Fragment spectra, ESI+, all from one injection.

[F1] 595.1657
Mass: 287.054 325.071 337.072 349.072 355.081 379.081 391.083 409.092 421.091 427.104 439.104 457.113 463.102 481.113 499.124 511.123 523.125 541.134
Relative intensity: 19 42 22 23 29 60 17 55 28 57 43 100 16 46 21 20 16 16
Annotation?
[M+H]+, C27H30O15, O=c1cc(-c2ccc(O)cc2)oc2c(C3OC(CO)C(O)C(O)C3O)c(O)c(C3OC(CO)C(O)C(O)C3O)c(O)c12, Vicenin 2 [level 2] The isomer 5,7-dihydroxy-3-(4-hydroxyphenyl)-6,8-bis[3,4,5-trihydroxy-6-(hydroxymethyl)oxan-2-yl]chromen-4-one (O=c1c(-c2ccc(O)cc2)coc2c(C3OC(CO)C(O)C(O)C3O)c(O)c(C3OC(CO)C(O)C(O)C3O)c(O)c12) fits about as well. Retention time: 2.1 min.
Fragment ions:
- m/z 541.134 C27H25O12+ (loss of 3 H2O)
- m/z 523.125 C27H23O11+ (loss of H8O4)
- m/z 511.123 C26H23O11+ (loss of CH8O4)
- m/z 499.124 C25H23O11+ (loss of C2H8O4)
- m/z 481.113 C25H21O10+ (loss of C2H10O5)
- m/z 463.102 C25H19O9+ (loss of C2H12O6)
- m/z 457.113 C23H21O10+ (loss of C4H10O5)
- m/z 427.104 C22H19O9+ (loss of C5H12O6)
- m/z 355.081 C19H15O7+
- m/z 337.072 C19H13O6+
- m/z 325.071 C18H13O6+
- m/z 287.054 C15H11O6+

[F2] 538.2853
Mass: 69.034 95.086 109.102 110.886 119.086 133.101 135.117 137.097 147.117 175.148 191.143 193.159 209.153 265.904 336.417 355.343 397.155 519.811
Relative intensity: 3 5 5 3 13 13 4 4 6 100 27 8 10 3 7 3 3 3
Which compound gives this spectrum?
Likely formula C24H40O12 ([M+NH4]+, ion C24H44NO12+). Retention time: 3.6 min.
Fragment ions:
- m/z 209.153 C13H21O2+
- m/z 193.159 C13H21O+
- m/z 191.143 C13H19O+
- m/z 175.148 C13H19+
- m/z 147.117 C11H15+
- m/z 137.097 C9H13O+
- m/z 135.117 C10H15+
- m/z 133.101 C10H13+
- m/z 119.086 C9H11+
- m/z 109.102 C8H13+
- m/z 95.086 C7H11+

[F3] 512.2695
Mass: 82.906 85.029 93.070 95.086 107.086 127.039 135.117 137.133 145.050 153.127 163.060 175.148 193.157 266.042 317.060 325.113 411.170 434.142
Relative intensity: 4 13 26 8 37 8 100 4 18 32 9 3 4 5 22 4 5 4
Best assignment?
Composition C22H42NO12+; not identified further. Retention time: 3.8 min.
Fragment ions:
- m/z 325.113 C12H21O10+ (loss of C10H21NO2)
- m/z 163.060 C6H11O5+
- m/z 153.127 C10H17O+
- m/z 145.050 C6H9O4+
- m/z 135.117 C10H15+
- m/z 127.039 C6H7O3+
- m/z 107.086 C8H11+
- m/z 95.086 C7H11+
- m/z 93.070 C7H9+
- m/z 85.029 C4H5O2+

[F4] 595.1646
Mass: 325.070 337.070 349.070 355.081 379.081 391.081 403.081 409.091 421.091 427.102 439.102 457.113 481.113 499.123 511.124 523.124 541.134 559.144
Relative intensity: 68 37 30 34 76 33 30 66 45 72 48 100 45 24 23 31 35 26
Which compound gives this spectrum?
Vicenin 2, C27H30O15, [M+H]+, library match (level 2). SMILES O=c1cc(-c2ccc(O)cc2)oc2c(C3OC(CO)C(O)C(O)C3O)c(O)c(C3OC(CO)C(O)C(O)C3O)c(O)c12. Belongs to Flavonoids. Retention time: 3.8 min.
Fragment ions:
- m/z 559.144 C27H27O13+ (loss of 2 H2O)
- m/z 541.134 C27H25O12+ (loss of 3 H2O)
- m/z 523.124 C27H23O11+ (loss of H8O4)
- m/z 511.124 C26H23O11+ (loss of CH8O4)
- m/z 499.123 C25H23O11+ (loss of C2H8O4)
- m/z 481.113 C25H21O10+ (loss of C2H10O5)
- m/z 457.113 C23H21O10+ (loss of C4H10O5)
- m/z 427.102 C22H19O9+ (loss of C5H12O6)
- m/z 355.081 C19H15O7+
- m/z 337.070 C19H13O6+
- m/z 325.070 C18H13O6+

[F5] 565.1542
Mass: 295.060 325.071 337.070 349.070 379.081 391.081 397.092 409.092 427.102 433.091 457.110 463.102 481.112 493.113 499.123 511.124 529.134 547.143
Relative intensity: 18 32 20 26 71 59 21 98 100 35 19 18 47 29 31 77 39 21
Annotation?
C26H28O14, seen as [M+H]+. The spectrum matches Isoschaftoside, O=c1cc(-c2ccc(O)cc2)oc2c(C3OC(CO)C(O)C(O)C3O)c(O)c(C3OCC(O)C(O)C3O)c(O)c12 (MSI level 2). The spectrum does not separate it from Schaftoside (O=c1cc(-c2ccc(O)cc2)oc2c(C3OCC(O)C(O)C3O)c(O)c(C3OC(CO)C(O)C(O)C3O)c(O)c12). Compound class: Phenylpropanoids and polyketides > Flavonoids. Retention time: 3.8 min.
Fragment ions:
- m/z 529.134 C26H25O12+ (loss of 2 H2O)
- m/z 511.124 C26H23O11+ (loss of 3 H2O)
- m/z 499.123 C25H23O11+ (loss of CH6O3)
- m/z 493.113 C26H21O10+ (loss of H8O4)
- m/z 481.112 C25H21O10+ (loss of CH8O4)
- m/z 463.102 C25H19O9+ (loss of CH10O5)
- m/z 433.091 C24H17O8+ (loss of C2H12O6)
- m/z 427.102 C22H19O9+ (loss of C4H10O5)
- m/z 397.092 C21H17O8+ (loss of C5H12O6)
- m/z 337.070 C19H13O6+
- m/z 325.071 C18H13O6+
- m/z 295.060 C17H11O5+

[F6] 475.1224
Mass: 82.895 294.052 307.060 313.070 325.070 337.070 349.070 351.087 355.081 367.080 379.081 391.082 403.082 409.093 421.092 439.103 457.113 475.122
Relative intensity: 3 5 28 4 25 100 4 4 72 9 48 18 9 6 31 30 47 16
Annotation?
Composition C23H23O11+; not identified further. Retention time: 3.8 min.
Fragment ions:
- m/z 475.122 C23H23O11+ (precursor)
- m/z 457.113 C23H21O10+ (loss of H2O)
- m/z 439.103 C23H19O9+ (loss of 2 H2O)
- m/z 421.092 C23H17O8+ (loss of 3 H2O)
- m/z 409.093 C22H17O8+ (loss of CH6O3)
- m/z 403.082 C23H15O7+ (loss of H8O4)
- m/z 391.082 C22H15O7+ (loss of CH8O4)
- m/z 379.081 C21H15O7+ (loss of C2H8O4)
- m/z 367.080 C20H15O7+ (loss of C3H8O4)
- m/z 355.081 C19H15O7+ (loss of C4H8O4)
- m/z 349.070 C20H13O6+ (loss of C3H10O5)
- m/z 337.070 C19H13O6+ (loss of C4H10O5)
- m/z 325.070 C18H13O6+ (loss of C5H10O5)
- m/z 307.060 C18H11O5+ (loss of C5H12O6)

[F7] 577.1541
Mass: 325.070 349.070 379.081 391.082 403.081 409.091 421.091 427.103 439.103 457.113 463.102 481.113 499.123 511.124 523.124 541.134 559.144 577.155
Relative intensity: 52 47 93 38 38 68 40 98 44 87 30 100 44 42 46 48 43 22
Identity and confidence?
Composition C27H29O14+; not identified further. Retention time: 3.8 min.
Possible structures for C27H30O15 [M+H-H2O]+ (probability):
- Vicenin 2, O=c1cc(-c2ccc(O)cc2)oc2c(C3OC(CO)C(O)C(O)C3O)c(O)c(C3OC(CO)C(O)C(O)C3O)c(O)c12, p=0.20
- O=c1c(-c2ccc(O)cc2)coc2c(C3OC(CO)C(O)C(O)C3O)c(O)c(C3OC(CO)C(O)C(O)C3O)c(O)c12, p=0.06
- not listed, p=0.74
Fragment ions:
- m/z 577.155 C27H29O14+ (precursor)
- m/z 559.144 C27H27O13+ (loss of H2O)
- m/z 541.134 C27H25O12+ (loss of 2 H2O)
- m/z 523.124 C27H23O11+ (loss of 3 H2O)
- m/z 511.124 C26H23O11+ (loss of CH6O3)
- m/z 499.123 C25H23O11+ (loss of C2H6O3)
- m/z 481.113 C25H21O10+ (loss of C2H8O4)
- m/z 463.102 C25H19O9+ (loss of C2H10O5)
- m/z 457.113 C23H21O10+ (loss of C4H8O4)
- m/z 439.103 C23H19O9+ (loss of C4H10O5)
- m/z 427.103 C22H19O9+ (loss of C5H10O5)
- m/z 409.091 C22H17O8+ (loss of C5H12O6)
- m/z 379.081 C21H15O7+ (loss of C6H14O7)
- m/z 349.070 C20H13O6+
- m/z 325.070 C18H13O6+

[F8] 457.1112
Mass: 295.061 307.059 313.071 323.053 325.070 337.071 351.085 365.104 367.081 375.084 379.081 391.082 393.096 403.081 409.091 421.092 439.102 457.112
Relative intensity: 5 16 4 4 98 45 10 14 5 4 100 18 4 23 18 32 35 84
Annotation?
Composition C23H21O10+; not identified further. Possibly formed in the source. Retention time: 3.8 min.
Fragment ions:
- m/z 457.112 C23H21O10+ (precursor)
- m/z 439.102 C23H19O9+ (loss of H2O)
- m/z 421.092 C23H17O8+ (loss of 2 H2O)
- m/z 409.091 C22H17O8+ (loss of CH4O2)
- m/z 403.081 C23H15O7+ (loss of 3 H2O)
- m/z 393.096 C22H17O7+ (loss of CH2O2 + H2O)
- m/z 391.082 C22H15O7+ (loss of CH6O3)
- m/z 379.081 C21H15O7+ (loss of C2H6O3)
- m/z 375.084 C22H15O6+ (loss of CH6O4)
- m/z 367.081 C20H15O7+ (loss of C3H6O3)
- m/z 365.104 C21H17O6+ (loss of C2H4O4)
- m/z 351.085 C20H15O6+ (loss of C3H6O4)
- m/z 337.071 C19H13O6+ (loss of C4H8O4)
- m/z 325.070 C18H13O6+ (loss of C5H8O4)
- m/z 307.059 C18H11O5+ (loss of C5H10O5)
- m/z 295.061 C17H11O5+ (loss of C6H10O5)

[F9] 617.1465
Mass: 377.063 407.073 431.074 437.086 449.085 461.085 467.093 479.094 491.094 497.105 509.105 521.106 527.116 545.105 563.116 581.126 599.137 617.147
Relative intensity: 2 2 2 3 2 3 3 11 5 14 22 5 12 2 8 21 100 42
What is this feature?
Composition C27H30NaO15+; not identified further. Likely class: Flavonoids. Retention time: 3.8 min.
Fragment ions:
- m/z 617.147 C27H30NaO15+ (precursor)
- m/z 599.137 C27H28NaO14+ (loss of H2O)
- m/z 497.105 C23H22NaO11+ (loss of C4H8O4)
- m/z 479.094 C23H20NaO10+ (loss of C4H10O5)

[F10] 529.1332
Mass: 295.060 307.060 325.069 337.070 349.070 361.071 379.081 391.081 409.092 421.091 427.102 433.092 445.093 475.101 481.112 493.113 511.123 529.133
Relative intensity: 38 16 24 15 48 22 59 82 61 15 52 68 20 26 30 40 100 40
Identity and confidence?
Composition C26H25O12+; not identified further. Likely class: Flavonoids. Retention time: 4.0 min.
Fragment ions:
- m/z 529.133 C26H25O12+ (precursor)
- m/z 511.123 C26H23O11+ (loss of H2O)
- m/z 493.113 C26H21O10+ (loss of 2 H2O)
- m/z 481.112 C25H21O10+ (loss of CH4O2)
- m/z 475.101 C26H19O9+ (loss of 3 H2O)
- m/z 445.093 C25H17O8+ (loss of CH8O4)
- m/z 433.092 C24H17O8+ (loss of C2H8O4)
- m/z 427.102 C22H19O9+ (loss of C4H6O3)
- m/z 421.091 C23H17O8+ (loss of C3H8O4)
- m/z 409.092 C22H17O8+ (loss of C4H8O4)
- m/z 391.081 C22H15O7+ (loss of C4H10O5)
- m/z 379.081 C21H15O7+ (loss of C5H10O5)
- m/z 361.071 C21H13O6+ (loss of C5H12O6)
- m/z 349.070 C20H13O6+ (loss of C6H12O6)
- m/z 337.070 C19H13O6+ (loss of C7H12O6)
- m/z 307.060 C18H11O5+
- m/z 295.060 C17H11O5+

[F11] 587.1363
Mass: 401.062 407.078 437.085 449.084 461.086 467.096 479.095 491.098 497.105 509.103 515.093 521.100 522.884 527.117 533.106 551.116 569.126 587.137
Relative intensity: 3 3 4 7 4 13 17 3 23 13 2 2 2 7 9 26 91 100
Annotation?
Level 3: C26H28O14 | [M+Na]+ | Schaftoside or isomer | O=c1cc(-c2ccc(O)cc2)oc2c(C3OCC(O)C(O)C3O)c(O)c(C3OC(CO)C(O)C(O)C3O)c(O)c12 The isomer Isoschaftoside (O=c1cc(-c2ccc(O)cc2)oc2c(C3OC(CO)C(O)C(O)C3O)c(O)c(C3OCC(O)C(O)C3O)c(O)c12) fits about as well. Compound class: Flavonoids. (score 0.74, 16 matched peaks). Retention time: 4.1 min.
Fragment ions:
- m/z 587.137 C26H28NaO14+ (precursor)
- m/z 569.126 C26H26NaO13+ (loss of H2O)
- m/z 527.117 C24H24NaO12+ (loss of C2H4O2)
- m/z 509.103 C24H22NaO11+ (loss of C2H6O3)
- m/z 497.105 C23H22NaO11+ (loss of C3H6O3)
- m/z 407.078 C13H20NaO13+ (loss of C13H8O)

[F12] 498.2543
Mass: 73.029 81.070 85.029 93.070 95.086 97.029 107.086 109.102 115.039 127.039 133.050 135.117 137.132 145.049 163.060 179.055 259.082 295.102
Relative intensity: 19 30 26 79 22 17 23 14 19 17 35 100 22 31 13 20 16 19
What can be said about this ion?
Likely formula C21H36O12 ([M+NH4]+, ion C21H40NO12+). Retention time: 4.3 min.
Fragment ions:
- m/z 295.102 C11H19O9+
- m/z 259.082 C11H15O7+
- m/z 179.055 C6H11O6+
- m/z 163.060 C6H11O5+
- m/z 145.049 C6H9O4+
- m/z 137.132 C10H17+
- m/z 135.117 C10H15+
- m/z 133.050 C5H9O4+
- m/z 127.039 C6H7O3+
- m/z 115.039 C5H7O3+
- m/z 109.102 C8H13+
- m/z 107.086 C8H11+
- m/z 97.029 C5H5O2+
- m/z 95.086 C7H11+
- m/z 93.070 C7H9+
- m/z 85.029 C4H5O2+
- m/z 81.070 C6H9+
- m/z 73.029 C3H5O2+

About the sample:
Source: Amphicarpaea bracteata
Instrument: Orbitrap Fusion
Setting: botanical garden, adult live plants
Study: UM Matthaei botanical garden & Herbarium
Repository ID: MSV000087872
